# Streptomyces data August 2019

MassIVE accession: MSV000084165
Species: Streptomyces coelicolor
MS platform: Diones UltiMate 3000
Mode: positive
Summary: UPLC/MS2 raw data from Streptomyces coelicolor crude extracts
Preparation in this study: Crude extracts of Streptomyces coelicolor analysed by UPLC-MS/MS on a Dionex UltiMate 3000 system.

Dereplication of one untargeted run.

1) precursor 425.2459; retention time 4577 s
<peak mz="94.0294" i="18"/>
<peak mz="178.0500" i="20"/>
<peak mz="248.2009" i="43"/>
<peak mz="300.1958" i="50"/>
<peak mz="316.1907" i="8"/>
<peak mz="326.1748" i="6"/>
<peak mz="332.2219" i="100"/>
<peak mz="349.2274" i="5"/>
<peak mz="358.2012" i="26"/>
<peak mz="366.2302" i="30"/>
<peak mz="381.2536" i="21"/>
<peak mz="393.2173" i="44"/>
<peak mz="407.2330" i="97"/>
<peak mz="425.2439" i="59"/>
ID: No annotation.

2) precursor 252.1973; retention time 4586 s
<peak mz="57.0710" i="16"/> = C4H9+
<peak mz="67.0551" i="4"/> = C5H7+
<peak mz="71.0865" i="7"/> = C5H11+
<peak mz="81.0707" i="9"/> = C6H9+
<peak mz="85.1021" i="6"/> = C6H13+
<peak mz="95.0862" i="11"/> = C7H11+
<peak mz="97.1019" i="4"/> = C7H13+
<peak mz="98.0243" i="26"/> = C4H4NO2+
<peak mz="98.0608" i="4"/> = C5H8NO+
<peak mz="109.1018" i="7"/> = C8H13+
<peak mz="112.0398" i="36"/> = C5H6NO2+
<peak mz="224.2011" i="5"/>
<peak mz="234.1857" i="4"/> = C15H24NO+ (loss of H2O)
<peak mz="252.1958" i="100"/> = C15H26NO2+ (precursor)
ID: Ion formula C15H26NO2+; adduct and structure open.

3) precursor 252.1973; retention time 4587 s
<peak mz="55.0553" i="6"/> = C4H7+
<peak mz="57.0710" i="14"/> = C4H9+
<peak mz="67.0552" i="6"/> = C5H7+
<peak mz="81.0707" i="18"/> = C6H9+
<peak mz="83.0863" i="7"/> = C6H11+
<peak mz="95.0862" i="19"/> = C7H11+
<peak mz="98.0243" i="27"/> = C4H4NO2+
<peak mz="98.0608" i="12"/> = C5H8NO+
<peak mz="109.1017" i="11"/> = C8H13+
<peak mz="112.0398" i="33"/> = C5H6NO2+
<peak mz="123.1171" i="6"/> = C9H15+
<peak mz="196.2060" i="8"/>
<peak mz="224.2013" i="7"/> = C14H26NO+ (loss of CO)
<peak mz="252.1959" i="100"/> = C15H26NO2+ (precursor)
ID: Ion formula C15H26NO2+; adduct and structure open.

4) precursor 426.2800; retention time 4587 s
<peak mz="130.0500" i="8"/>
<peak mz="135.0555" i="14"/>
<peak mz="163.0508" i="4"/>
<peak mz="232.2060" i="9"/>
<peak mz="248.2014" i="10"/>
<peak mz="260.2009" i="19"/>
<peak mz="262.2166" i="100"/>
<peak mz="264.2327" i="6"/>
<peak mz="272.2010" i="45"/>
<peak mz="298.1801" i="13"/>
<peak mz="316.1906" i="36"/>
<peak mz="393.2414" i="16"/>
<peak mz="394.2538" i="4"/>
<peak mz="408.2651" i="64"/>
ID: Unknown.

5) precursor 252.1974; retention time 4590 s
<peak mz="67.0552" i="12"/> = C5H7+
<peak mz="70.0661" i="12"/> = C4H8N+
<peak mz="81.0707" i="42"/> = C6H9+
<peak mz="83.0863" i="17"/> = C6H11+
<peak mz="95.0862" i="50"/> = C7H11+
<peak mz="97.1017" i="12"/> = C7H13+
<peak mz="98.0242" i="15"/> = C4H4NO2+
<peak mz="98.0607" i="36"/> = C5H8NO+
<peak mz="109.1018" i="25"/> = C8H13+
<peak mz="112.0398" i="18"/> = C5H6NO2+
<peak mz="123.1171" i="14"/> = C9H15+
<peak mz="196.2062" i="25"/> = C13H26N+ (loss of C2O2)
<peak mz="224.2008" i="15"/>
<peak mz="252.1958" i="100"/> = C15H26NO2+ (precursor)
ID: Ion formula C15H26NO2+; adduct and structure open.

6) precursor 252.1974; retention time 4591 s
<peak mz="67.0552" i="12"/> = C5H7+
<peak mz="70.0661" i="13"/> = C4H8N+
<peak mz="81.0707" i="45"/> = C6H9+
<peak mz="83.0864" i="13"/> = C6H11+
<peak mz="95.0862" i="44"/> = C7H11+
<peak mz="97.1017" i="11"/> = C7H13+
<peak mz="98.0241" i="16"/> = C4H4NO2+
<peak mz="98.0607" i="34"/> = C5H8NO+
<peak mz="109.1017" i="26"/> = C8H13+
<peak mz="112.0398" i="18"/> = C5H6NO2+
<peak mz="123.1171" i="12"/> = C9H15+
<peak mz="196.2060" i="22"/>
<peak mz="224.2010" i="14"/>
<peak mz="252.1961" i="100"/> = C15H26NO2+ (precursor)
ID: Ion formula C15H26NO2+; adduct and structure open.

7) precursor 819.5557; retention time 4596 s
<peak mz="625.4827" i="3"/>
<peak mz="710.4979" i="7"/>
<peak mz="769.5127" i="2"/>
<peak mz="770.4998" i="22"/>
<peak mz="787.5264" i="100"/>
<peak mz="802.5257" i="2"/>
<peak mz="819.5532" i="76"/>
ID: Unassigned.

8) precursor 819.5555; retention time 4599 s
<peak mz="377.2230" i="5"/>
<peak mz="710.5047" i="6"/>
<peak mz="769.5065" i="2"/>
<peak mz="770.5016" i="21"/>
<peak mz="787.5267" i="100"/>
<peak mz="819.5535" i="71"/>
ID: No confident match or formula.

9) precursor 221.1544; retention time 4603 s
<peak mz="57.0710" i="75"/> = C4H9+
<peak mz="83.0864" i="22"/> = C6H11+
<peak mz="107.0861" i="21"/> = C8H11+
<peak mz="109.1017" i="32"/> = C8H13+
<peak mz="111.0810" i="74"/> = C7H11O+
<peak mz="121.0652" i="35"/> = C8H9O+
<peak mz="133.1014" i="16"/> = C10H13+ (loss of C4H8O2)
<peak mz="137.0963" i="58"/> = C9H13O+ (loss of C5H8O)
<peak mz="153.0912" i="41"/> = C9H13O2+ (loss of C5H8)
<peak mz="165.0912" i="55"/> = C10H13O2+ (loss of C4H8)
<peak mz="175.1483" i="55"/> = C13H19+ (loss of CH2O2)
<peak mz="193.1589" i="100"/> = C13H21O+ (loss of CO)
<peak mz="203.1432" i="13"/>
<peak mz="221.1539" i="62"/> = C14H21O2+ (precursor)
ID: Ion formula C14H21O2+; adduct and structure open.

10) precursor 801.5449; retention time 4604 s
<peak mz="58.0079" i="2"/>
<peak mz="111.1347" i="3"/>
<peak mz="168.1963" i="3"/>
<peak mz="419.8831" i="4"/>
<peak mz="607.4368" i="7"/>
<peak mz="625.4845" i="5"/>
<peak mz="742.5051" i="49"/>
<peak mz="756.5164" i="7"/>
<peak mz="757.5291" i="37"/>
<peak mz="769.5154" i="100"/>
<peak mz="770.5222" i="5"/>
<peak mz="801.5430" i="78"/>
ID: Not annotated.

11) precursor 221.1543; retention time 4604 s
<peak mz="57.0710" i="74"/> = C4H9+
<peak mz="69.0709" i="13"/> = C5H9+
<peak mz="83.0864" i="20"/> = C6H11+
<peak mz="107.0860" i="18"/> = C8H11+
<peak mz="109.1017" i="33"/> = C8H13+
<peak mz="111.0809" i="69"/> = C7H11O+
<peak mz="121.0652" i="30"/> = C8H9O+
<peak mz="133.1014" i="18"/> = C10H13+ (loss of C4H8O2)
<peak mz="137.0963" i="65"/> = C9H13O+ (loss of C5H8O)
<peak mz="153.0912" i="42"/> = C9H13O2+ (loss of C5H8)
<peak mz="165.0912" i="52"/> = C10H13O2+ (loss of C4H8)
<peak mz="175.1483" i="50"/> = C13H19+ (loss of CH2O2)
<peak mz="193.1589" i="100"/> = C13H21O+ (loss of CO)
<peak mz="221.1539" i="62"/> = C14H21O2+ (precursor)
ID: Ion formula C14H21O2+; adduct and structure open.

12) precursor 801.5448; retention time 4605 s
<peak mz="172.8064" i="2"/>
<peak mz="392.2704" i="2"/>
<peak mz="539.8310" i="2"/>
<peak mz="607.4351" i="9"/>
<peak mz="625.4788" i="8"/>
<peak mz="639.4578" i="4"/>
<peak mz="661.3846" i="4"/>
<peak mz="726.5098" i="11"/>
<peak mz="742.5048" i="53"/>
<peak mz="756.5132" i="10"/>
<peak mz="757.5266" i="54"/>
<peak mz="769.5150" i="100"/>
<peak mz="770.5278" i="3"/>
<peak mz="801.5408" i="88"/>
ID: Not annotated.

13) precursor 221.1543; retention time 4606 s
<peak mz="57.0709" i="73"/> = C4H9+
<peak mz="69.0709" i="13"/> = C5H9+
<peak mz="83.0863" i="19"/> = C6H11+
<peak mz="107.0860" i="17"/> = C8H11+
<peak mz="109.1017" i="32"/> = C8H13+
<peak mz="111.0809" i="70"/> = C7H11O+
<peak mz="121.0652" i="35"/> = C8H9O+
<peak mz="133.1015" i="16"/> = C10H13+ (loss of C4H8O2)
<peak mz="137.0962" i="56"/> = C9H13O+ (loss of C5H8O)
<peak mz="153.0911" i="48"/> = C9H13O2+ (loss of C5H8)
<peak mz="165.0912" i="56"/> = C10H13O2+ (loss of C4H8)
<peak mz="175.1482" i="52"/> = C13H19+ (loss of CH2O2)
<peak mz="193.1589" i="100"/> = C13H21O+ (loss of CO)
<peak mz="221.1538" i="67"/> = C14H21O2+ (precursor)
ID: Ion formula C14H21O2+; adduct and structure open.

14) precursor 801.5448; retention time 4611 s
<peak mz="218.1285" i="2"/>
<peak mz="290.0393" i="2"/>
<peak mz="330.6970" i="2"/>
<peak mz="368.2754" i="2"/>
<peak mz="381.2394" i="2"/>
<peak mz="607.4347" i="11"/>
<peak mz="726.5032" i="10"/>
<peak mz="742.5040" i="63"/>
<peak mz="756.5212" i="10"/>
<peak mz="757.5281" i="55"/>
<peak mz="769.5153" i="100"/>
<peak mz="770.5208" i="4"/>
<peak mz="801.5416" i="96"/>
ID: No confident match or formula.

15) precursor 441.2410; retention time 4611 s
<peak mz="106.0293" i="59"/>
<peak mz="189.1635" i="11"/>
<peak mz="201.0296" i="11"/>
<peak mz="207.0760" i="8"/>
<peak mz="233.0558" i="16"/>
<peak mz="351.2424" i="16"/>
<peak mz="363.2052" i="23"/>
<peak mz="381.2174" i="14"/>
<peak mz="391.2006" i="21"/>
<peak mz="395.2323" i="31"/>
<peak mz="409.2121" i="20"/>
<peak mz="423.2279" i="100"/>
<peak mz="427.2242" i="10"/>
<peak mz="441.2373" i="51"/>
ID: No confident match or formula.

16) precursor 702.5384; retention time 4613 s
<peak mz="57.0710" i="45"/> = C4H9+
<peak mz="69.0706" i="3"/>
<peak mz="71.0864" i="43"/> = C5H11+
<peak mz="73.0657" i="5"/> = C4H9O+
<peak mz="85.1021" i="34"/> = C6H13+
<peak mz="87.0448" i="13"/> = C4H7O2+
<peak mz="89.0605" i="100"/> = C4H9O2+
<peak mz="117.0912" i="4"/> = C6H13O2+
<peak mz="133.0860" i="52"/> = C6H13O3+
<peak mz="177.1126" i="17"/> = C8H17O4+
<peak mz="200.2465" i="4"/>
<peak mz="204.9734" i="4"/>
<peak mz="423.3407" i="4"/>
ID: Likely formula C35H72O12 ([M+NH4]+, ion C35H76NO12+).
Ranked candidates for C35H72O12 [M+NH4]+: CCCCCCCCCCCCCOCCOCCOCCOCCOCCOCCOCCOCCOCCOCCOCCO, p=30% | CC(C)CCCCCCCCCCOCCOCCOCCOCCOCCOCCOCCOCCOCCOCCOCCO, p=8% | none of these, p=62%

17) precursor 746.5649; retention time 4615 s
<peak mz="57.0710" i="38"/> = C4H9+
<peak mz="69.0708" i="3"/>
<peak mz="71.0865" i="38"/> = C5H11+
<peak mz="73.0657" i="4"/>
<peak mz="85.1020" i="26"/> = C6H13+
<peak mz="87.0448" i="4"/> = C4H7O2+
<peak mz="89.0605" i="100"/> = C4H9O2+
<peak mz="113.1325" i="3"/>
<peak mz="117.0913" i="2"/>
<peak mz="127.1484" i="3"/>
<peak mz="131.0705" i="4"/>
<peak mz="133.0862" i="52"/> = C6H13O3+
<peak mz="170.0595" i="2"/>
<peak mz="177.1127" i="14"/> = C8H17O4+
ID: Likely formula C37H76O13 ([M+NH4]+, ion C37H80NO13+).
Ranked candidates for C37H76O13 [M+NH4]+: CCCCCCCCCCCCCOCCOCCOCCOCCOCCOCCOCCOCCOCCOCCOCCOCCO, p=30% | CC(C)CCCCCCCCCCOCCOCCOCCOCCOCCOCCOCCOCCOCCOCCOCCOCCO, p=6% | none of these, p=64%

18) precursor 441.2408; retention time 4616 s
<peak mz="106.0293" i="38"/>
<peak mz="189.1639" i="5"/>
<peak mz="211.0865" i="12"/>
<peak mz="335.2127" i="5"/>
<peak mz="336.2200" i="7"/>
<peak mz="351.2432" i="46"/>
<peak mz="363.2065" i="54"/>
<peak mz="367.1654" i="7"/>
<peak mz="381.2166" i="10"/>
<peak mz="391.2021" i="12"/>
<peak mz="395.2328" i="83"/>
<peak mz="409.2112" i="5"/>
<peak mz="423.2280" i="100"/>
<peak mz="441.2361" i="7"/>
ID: Unknown.

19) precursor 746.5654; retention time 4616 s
<peak mz="57.0710" i="37"/> = C4H9+
<peak mz="71.0865" i="34"/> = C5H11+
<peak mz="73.0658" i="3"/>
<peak mz="83.0861" i="3"/>
<peak mz="85.1020" i="28"/> = C6H13+
<peak mz="87.0448" i="8"/> = C4H7O2+
<peak mz="89.0604" i="100"/> = C4H9O2+
<peak mz="97.1020" i="4"/>
<peak mz="99.1173" i="3"/>
<peak mz="111.1173" i="4"/>
<peak mz="117.0915" i="3"/>
<peak mz="131.0703" i="3"/>
<peak mz="133.0861" i="59"/> = C6H13O3+
<peak mz="177.1124" i="11"/> = C8H17O4+
ID: Likely formula C37H76O13 ([M+NH4]+, ion C37H80NO13+).
Ranked candidates for C37H76O13 [M+NH4]+: CCCCCCCCCCCCCOCCOCCOCCOCCOCCOCCOCCOCCOCCOCCOCCOCCO, p=30% | CC(C)CCCCCCCCCCOCCOCCOCCOCCOCCOCCOCCOCCOCCOCCOCCOCCO, p=6% | none of these, p=64%

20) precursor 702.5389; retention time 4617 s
<peak mz="57.0710" i="39"/> = C4H9+
<peak mz="69.0709" i="4"/>
<peak mz="71.0865" i="41"/> = C5H11+
<peak mz="73.0658" i="9"/> = C4H9O+
<peak mz="85.1019" i="26"/> = C6H13+
<peak mz="87.0449" i="9"/> = C4H7O2+
<peak mz="89.0605" i="100"/> = C4H9O2+
<peak mz="113.1337" i="2"/>
<peak mz="117.0914" i="8"/> = C6H13O2+
<peak mz="133.0862" i="54"/> = C6H13O3+
<peak mz="177.1124" i="12"/> = C8H17O4+
ID: Likely formula C35H72O12 ([M+NH4]+, ion C35H76NO12+).
Ranked candidates for C35H72O12 [M+NH4]+: CCCCCCCCCCCCCOCCOCCOCCOCCOCCOCCOCCOCCOCCOCCOCCO, p=30% | CC(C)CCCCCCCCCCOCCOCCOCCOCCOCCOCCOCCOCCOCCOCCOCCO, p=8% | none of these, p=62%
